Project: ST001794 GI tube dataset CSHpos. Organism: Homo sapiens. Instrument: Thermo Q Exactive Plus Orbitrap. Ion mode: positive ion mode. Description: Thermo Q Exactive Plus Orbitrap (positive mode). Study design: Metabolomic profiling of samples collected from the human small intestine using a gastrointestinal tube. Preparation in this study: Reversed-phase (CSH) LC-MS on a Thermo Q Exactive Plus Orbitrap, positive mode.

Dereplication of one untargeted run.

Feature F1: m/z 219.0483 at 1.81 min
x:77.0389 height:9 id:C6H5+ | x:82.9450 height:11 | x:89.0597 height:4 | x:95.0494 height:74 id:C6H7O+ | x:105.0452 height:22 | x:141.0009 height:95 id:C6H5O2S+ (C6H6 lost) | x:199.8428 height:4 | x:219.0482 height:100 id:C12H11O2S+ (precursor)
Call: The ion is C12H11O2S+. Likely class: Benzene and substituted derivatives.

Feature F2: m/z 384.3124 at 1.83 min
x:71.0859 height:17 id:C5H11+ | x:85.1015 height:21 id:C6H13+ | x:89.0599 height:22 | x:93.0702 height:3 id:C7H9+ | x:121.0652 height:45 id:C8H9O+ | x:133.0862 height:13 | x:139.0765 height:3 id:C8H11O2+ | x:165.0913 height:35 id:C10H13O2+ |
x:227.1285 height:100 id:C12H19O4+ | x:360.9457 height:2
Call: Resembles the [M+NH4]+ spectrum of MG 18:3 (m/z 370.2952); the precursor differs by +CH2. (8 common, 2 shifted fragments) Formula C22H38O4, [M+NH4]+. Reads as one more CH2 (methylated form or homolog). The formula is firmer than the structure.

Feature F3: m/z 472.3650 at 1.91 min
x:71.0859 height:15 id:C5H11+ | x:85.1015 height:29 id:C6H13+ | x:89.0599 height:76 | x:121.0655 height:47 id:C8H9O+ | x:133.0864 height:45 | x:165.0920 height:34 id:C10H13O2+ | x:209.1185 height:25 id:C12H17O3+ | x:261.2223 height:9 |
x:315.1806 height:100 id:C16H27O6+ | x:455.3401 height:33
Call: Ion C26H50NO6+, likely [M+NH4]+ of C26H46O6; structure open. Likely class: Benzene and substituted derivatives.
Candidates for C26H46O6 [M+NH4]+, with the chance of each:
CCCCCCCC(C)(C)c1ccc(OCCOCCOCCOCCOCCO)cc1 (in silico), p=7%
CCCCCCCCCCc1ccc(OCCOCCOCCOCCOCCO)cc1 (in silico), p=6%
something else, p=87%

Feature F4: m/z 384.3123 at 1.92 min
x:71.0857 height:22 id:C5H11+ | x:85.1015 height:29 id:C6H13+ | x:89.0600 height:26 | x:121.0651 height:56 id:C8H9O+ | x:133.0860 height:15 | x:147.0810 height:3 id:C10H11O+ | x:165.0916 height:45 id:C10H13O2+ | x:227.1286 height:100 id:C12H19O4+ |
x:304.1845 height:4 | x:384.3154 height:3 id:C22H42NO4+ (precursor)
Call: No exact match. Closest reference: MG 18:3 ([M+NH4]+ 370.2952), shifted by +14.0157 (+CH2). (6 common, 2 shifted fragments) Formula C22H38O4, [M+NH4]+. Most simply one more CH2 (methylated form or homolog), position undetermined. The scaffold is a hypothesis.

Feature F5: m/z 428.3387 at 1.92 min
x:71.0858 height:19 id:C5H11+ | x:85.1013 height:26 id:C6H13+ | x:89.0600 height:35 | x:121.0652 height:42 id:C8H9O+ | x:133.0866 height:18 | x:165.0917 height:27 id:C10H13O2+ | x:177.1135 height:5 | x:209.1181 height:5 id:C12H17O3+ |
x:271.1553 height:100 id:C14H23O5+ | x:411.3115 height:6 id:C24H43O5+ (NH3 lost)
Call: The ion is C24H46NO5+.

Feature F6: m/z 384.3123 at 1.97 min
x:71.0858 height:24 id:C5H11+ | x:85.1014 height:32 id:C6H13+ | x:89.0600 height:27 | x:121.0652 height:47 id:C8H9O+ | x:133.0865 height:21 | x:139.0758 height:4 id:C8H11O2+ | x:165.0917 height:43 id:C10H13O2+ | x:209.1188 height:3 id:C12H17O3+ |
x:227.1287 height:100 id:C12H19O4+ | x:304.1710 height:3
Call: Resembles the [M+NH4]+ spectrum of MG 18:3 (m/z 370.2952); the precursor differs by +CH2. (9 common, 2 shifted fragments) So [M+NH4]+ of C22H38O4. Reads as one more CH2 (methylated form or homolog). The formula is firmer than the structure.

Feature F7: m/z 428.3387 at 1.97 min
x:71.0858 height:25 id:C5H11+ | x:85.1016 height:28 id:C6H13+ | x:89.0600 height:38 | x:121.0652 height:51 id:C8H9O+ | x:133.0867 height:20 | x:165.0916 height:32 id:C10H13O2+ | x:209.1178 height:6 id:C12H17O3+ | x:271.1552 height:100 id:C14H23O5+ |
x:304.1851 height:4 | x:411.3118 height:5 id:C24H43O5+ (NH3 lost)
Call: The ion is C24H46NO5+.

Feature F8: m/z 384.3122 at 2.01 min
x:71.0858 height:24 id:C5H11+ | x:85.1015 height:36 id:C6H13+ | x:89.0601 height:30 | x:121.0651 height:53 id:C8H9O+ | x:133.0866 height:7 | x:165.0915 height:42 id:C10H13O2+ | x:181.8371 height:3 | x:227.1031 height:3 |
x:227.1285 height:100 id:C12H19O4+
Call: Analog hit: MG 18:3 | [M+NH4]+ | delta +14.0157 | +CH2. 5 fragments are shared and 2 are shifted. Formula C22H38O4, [M+NH4]+. Suggests one more CH2 (methylated form or homolog). The link is tentative.

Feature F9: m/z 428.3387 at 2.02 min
x:71.0858 height:34 id:C5H11+ | x:85.1014 height:27 id:C6H13+ | x:89.0600 height:46 | x:121.0653 height:56 id:C8H9O+ | x:133.0859 height:20 | x:165.0914 height:38 id:C10H13O2+ | x:183.1028 height:5 id:C10H15O3+ | x:209.1180 height:6 id:C12H17O3+ |
x:271.1556 height:100 id:C14H23O5+ | x:411.3122 height:10 id:C24H43O5+ (NH3 lost)
Call: The ion is C24H46NO5+.

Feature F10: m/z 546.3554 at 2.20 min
x:86.0969 height:14 id:C5H12N+ | x:104.1074 height:100 id:C5H14NO+ | x:146.9825 height:18 id:C2H5NaO4P+ | x:198.2313 height:1 | x:206.2016 height:1 | x:341.3054 height:10 id:C21H41O3+ | x:432.8745 height:1 | x:452.8040 height:1 |
x:487.2814 height:75 id:C23H45NaO7P+ (C3H9N lost) | x:546.3552 height:38 id:C26H54NNaO7P+ (precursor)
Call: C26H54NO7P, seen as [M+Na]+: LPC 18:0. The spectrum gives chain length, not branching or attachment site. Class: lysophosphatidylcholine.

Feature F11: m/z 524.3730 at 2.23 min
x:86.0967 height:14 id:C5H12N+ | x:104.1073 height:79 id:C5H14NO+ | x:125.0003 height:6 id:C2H6O4P+ | x:184.0740 height:100 id:C5H15NO4P+ | x:341.3075 height:2 | x:506.3610 height:11 id:C26H53NO6P+ (H2O lost) | x:524.3729 height:47 id:C26H55NO7P+ (precursor)
Call: LPC 18:0, C26H54NO7P, [M+H]+; lysophosphatidylcholine by its class-specific fragments. Branching and the place of the chain on the backbone are not determined.

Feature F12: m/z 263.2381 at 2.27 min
x:79.0544 height:10 id:C6H7+ | x:81.0702 height:48 id:C6H9+ | x:93.0702 height:7 id:C7H9+ | x:95.0859 height:57 id:C7H11+ | x:109.1015 height:33 id:C8H13+ | x:121.1019 height:15 id:C9H13+ | x:123.1169 height:24 id:C9H15+ | x:165.1657 height:9 |
x:245.2277 height:36 id:C18H29+ (H2O lost) | x:263.2381 height:100 id:C18H31O+ (precursor)
Call: The ion is C18H31O+. Likely class: Fatty Acyls.

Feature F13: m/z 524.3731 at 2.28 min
x:86.0967 height:16 id:C5H12N+ | x:104.1074 height:76 id:C5H14NO+ | x:125.0003 height:6 id:C2H6O4P+ | x:184.0741 height:100 id:C5H15NO4P+ | x:258.1113 height:2 | x:341.3054 height:2 | x:506.3623 height:10 id:C26H53NO6P+ (H2O lost) | x:524.3730 height:39 id:C26H55NO7P+ (precursor)
Call: [M+H]+ of LPC 18:0, C26H54NO7P (rule-based lipid annotation).

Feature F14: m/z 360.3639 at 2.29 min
x:76.9283 height:1 | x:90.0874 height:1 | x:90.0929 height:1 | x:91.0546 height:25 id:C7H7+ | x:144.9093 height:1 | x:200.9866 height:1 | x:201.0045 height:1 | x:268.3012 height:18 id:C18H38N+ (C7H8 lost) |
x:312.1172 height:1 | x:360.3637 height:100 id:C25H46N+ (precursor)
Call: Cetalkonium, CCCCCCCCCCCCCCCC[N+](C)(C)Cc1ccccc1 or a close isomer (C25H46N, [M]+). Likely class: Benzene and substituted derivatives.
Candidates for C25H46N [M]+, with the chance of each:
Cetalkonium, CCCCCCCCCCCCCCCC[N+](C)(C)Cc1ccccc1, p=91%
something else, p=9%

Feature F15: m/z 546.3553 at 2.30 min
x:86.0966 height:14 id:C5H12N+ | x:104.1073 height:100 id:C5H14NO+ | x:146.0269 height:3 | x:146.9823 height:17 id:C2H5NaO4P+ | x:218.8233 height:3 | x:263.1152 height:3 | x:341.3064 height:5 id:C21H41O3+ | x:487.2818 height:86 id:C23H45NaO7P+ (C3H9N lost) |
x:546.3545 height:42 id:C26H54NNaO7P+ (precursor)
Call: [M+Na]+ of LPC 18:0, C26H54NO7P; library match, given at the level the spectrum supports. The spectrum gives chain length, not branching or attachment site.

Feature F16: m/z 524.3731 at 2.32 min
x:86.0967 height:14 id:C5H12N+ | x:104.1073 height:81 id:C5H14NO+ | x:125.0004 height:5 id:C2H6O4P+ | x:184.0740 height:100 id:C5H15NO4P+ | x:258.1108 height:1 | x:341.3066 height:3 | x:506.3638 height:9 | x:524.3730 height:47 id:C26H55NO7P+ (precursor)
Call: lysophosphatidylcholine; LPC 18:0; C26H54NO7P; [M+H]+.

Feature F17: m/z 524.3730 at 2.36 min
x:86.0966 height:16 id:C5H12N+ | x:104.1073 height:74 id:C5H14NO+ | x:125.0006 height:6 id:C2H6O4P+ | x:184.0740 height:100 id:C5H15NO4P+ | x:197.2461 height:3 | x:252.8973 height:1 | x:304.1719 height:2 | x:506.3627 height:9 id:C26H53NO6P+ (H2O lost) |
x:524.3724 height:37 id:C26H55NO7P+ (precursor)
Call: LPC 18:0, C26H54NO7P, [M+H]+; lysophosphatidylcholine by its class-specific fragments.

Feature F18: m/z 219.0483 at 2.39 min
x:77.0390 height:4 id:C6H5+ | x:82.9453 height:19 | x:89.0596 height:4 | x:90.9768 height:4 | x:95.0495 height:71 id:C6H7O+ | x:105.0452 height:22 | x:141.0008 height:100 id:C6H5O2S+ (C6H6 lost) | x:201.7659 height:2 |
x:219.0482 height:97 id:C12H11O2S+ (precursor)
Call: The ion is C12H11O2S+. Likely class: Benzene and substituted derivatives.

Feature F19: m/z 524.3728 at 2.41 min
x:86.0966 height:17 id:C5H12N+ | x:104.1073 height:78 id:C5H14NO+ | x:125.0005 height:4 | x:151.1450 height:2 | x:184.0739 height:100 id:C5H15NO4P+ | x:272.7648 height:3 | x:506.3602 height:5 | x:524.3715 height:46 id:C26H55NO7P+ (precursor)
Call: [M+H]+ of LPC 18:0, C26H54NO7P (rule-based lipid annotation). Branching and the place of the chain on the backbone are not determined.

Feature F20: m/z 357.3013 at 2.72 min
x:81.0702 height:63 id:C6H9+ | x:83.0858 height:66 id:C6H11+ | x:95.0858 height:69 id:C7H11+ | x:97.1015 height:58 id:C7H13+ | x:109.1015 height:47 id:C8H13+ | x:121.1015 height:100 id:C9H13+ | x:135.1173 height:78 id:C10H15+ | x:247.2429 height:88 id:C18H31+ |
x:265.2537 height:92 id:C18H33O+ (C3H8O3 lost) | x:339.2907 height:73 id:C21H39O3+ (H2O lost)
Call: MG 18:1, C21H40O4, [M+H]+ (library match). Belongs to monoacylglycerol.

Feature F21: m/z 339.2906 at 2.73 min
x:81.0702 height:15 id:C6H9+ | x:83.0858 height:22 id:C6H11+ | x:95.0858 height:16 id:C7H11+ | x:97.1014 height:17 id:C7H13+ | x:109.1016 height:10 id:C8H13+ | x:121.1014 height:13 id:C9H13+ | x:135.1176 height:11 id:C10H15+ | x:149.1328 height:7 id:C11H17+ |
x:265.2539 height:11 id:C18H33O+ (C3H6O2 lost) | x:339.2906 height:100 id:C21H39O3+ (precursor)
Call: The ion is C21H39O3+. Likely class: Glycerolipids.

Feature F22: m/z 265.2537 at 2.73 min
x:81.0702 height:44 id:C6H9+ | x:83.0859 height:39 id:C6H11+ | x:95.0860 height:51 id:C7H11+ | x:97.1016 height:38 id:C7H13+ | x:107.0857 height:21 id:C8H11+ | x:109.1018 height:27 id:C8H13+ | x:121.1017 height:55 id:C9H13+ | x:135.1173 height:41 id:C10H15+ |
x:247.2433 height:43 id:C18H31+ (H2O lost) | x:265.2538 height:100 id:C18H33O+ (precursor)
Call: The ion is C18H33O+. Likely class: Fatty Acyls.

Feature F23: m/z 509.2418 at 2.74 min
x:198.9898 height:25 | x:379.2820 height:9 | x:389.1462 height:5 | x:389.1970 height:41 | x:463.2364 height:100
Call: No confident match or formula.

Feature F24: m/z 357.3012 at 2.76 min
x:81.0702 height:64 id:C6H9+ | x:83.0858 height:52 id:C6H11+ | x:95.0858 height:68 id:C7H11+ | x:109.1015 height:45 id:C8H13+ | x:121.1016 height:86 id:C9H13+ | x:135.1173 height:74 id:C10H15+ | x:149.1332 height:44 id:C11H17+ | x:247.2431 height:95 id:C18H31+ |
x:265.2536 height:100 id:C18H33O+ (C3H8O3 lost) | x:339.2908 height:84 id:C21H39O3+ (H2O lost)
Call: MG 18:1, C21H40O4, [M+H]+ (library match).

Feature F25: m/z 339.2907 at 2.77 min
x:81.0701 height:13 id:C6H9+ | x:83.0858 height:18 id:C6H11+ | x:93.0700 height:7 id:C7H9+ | x:95.0857 height:19 id:C7H11+ | x:97.1015 height:12 id:C7H13+ | x:109.1011 height:9 id:C8H13+ | x:121.1014 height:11 id:C9H13+ | x:135.1170 height:9 id:C10H15+ |
x:265.2544 height:9 id:C18H33O+ (C3H6O2 lost) | x:339.2906 height:100 id:C21H39O3+ (precursor)
Call: The ion is C21H39O3+. Likely class: Glycerolipids.

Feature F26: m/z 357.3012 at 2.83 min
x:81.0702 height:65 id:C6H9+ | x:83.0858 height:63 id:C6H11+ | x:95.0859 height:77 id:C7H11+ | x:97.1016 height:47 id:C7H13+ | x:109.1016 height:51 id:C8H13+ | x:121.1016 height:90 id:C9H13+ | x:135.1174 height:92 id:C10H15+ | x:247.2427 height:85 id:C18H31+ |
x:265.2535 height:100 id:C18H33O+ (C3H8O3 lost) | x:339.2905 height:80 id:C21H39O3+ (H2O lost)
Call: MG 18:1, C21H40O4, [M+H]+ (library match). Double-bond position and branching are not determined. (monoacylglycerol)

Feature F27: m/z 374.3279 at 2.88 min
x:81.0703 height:14 id:C6H9+ | x:83.0858 height:12 id:C6H11+ | x:95.0859 height:18 id:C7H11+ | x:97.1015 height:12 id:C7H13+ | x:121.1016 height:21 id:C9H13+ | x:135.1174 height:23 id:C10H15+ | x:247.2433 height:46 id:C18H31+ | x:265.2539 height:100 id:C18H33O+ |
x:339.2909 height:74 id:C21H39O3+ (H2O + NH3 lost) | x:357.3035 height:11
Call: Level 3: C21H40O4 | [M+NH4]+ | MG 18:1 or isomer. The chain is known only by its carbons and double bonds.

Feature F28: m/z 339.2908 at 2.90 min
x:81.0703 height:13 id:C6H9+ | x:83.0858 height:21 id:C6H11+ | x:93.0702 height:6 id:C7H9+ | x:95.0858 height:22 id:C7H11+ | x:97.1016 height:15 id:C7H13+ | x:109.1016 height:12 id:C8H13+ | x:121.1015 height:13 id:C9H13+ | x:135.1172 height:8 id:C10H15+ |
x:265.2541 height:19 id:C18H33O+ (C3H6O2 lost) | x:339.2909 height:100 id:C21H39O3+ (precursor)
Call: The ion is C21H39O3+. Likely class: Glycerolipids.

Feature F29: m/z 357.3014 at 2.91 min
x:81.0701 height:54 id:C6H9+ | x:83.0858 height:43 id:C6H11+ | x:95.0858 height:58 id:C7H11+ | x:109.1015 height:40 id:C8H13+ | x:121.1015 height:78 id:C9H13+ | x:135.1174 height:73 id:C10H15+ | x:149.1330 height:39 id:C11H17+ | x:247.2427 height:80 id:C18H31+ |
x:265.2536 height:100 id:C18H33O+ (C3H8O3 lost) | x:339.2907 height:79 id:C21H39O3+ (H2O lost)
Call: [M+H]+ of MG 18:1, C21H40O4; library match, given at the level the spectrum supports. The chain is known only by its carbons and double bonds.

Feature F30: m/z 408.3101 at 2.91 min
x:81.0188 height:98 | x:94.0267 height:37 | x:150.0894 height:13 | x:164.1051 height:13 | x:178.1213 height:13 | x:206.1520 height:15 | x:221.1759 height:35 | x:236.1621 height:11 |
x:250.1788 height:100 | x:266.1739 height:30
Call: Not annotated.
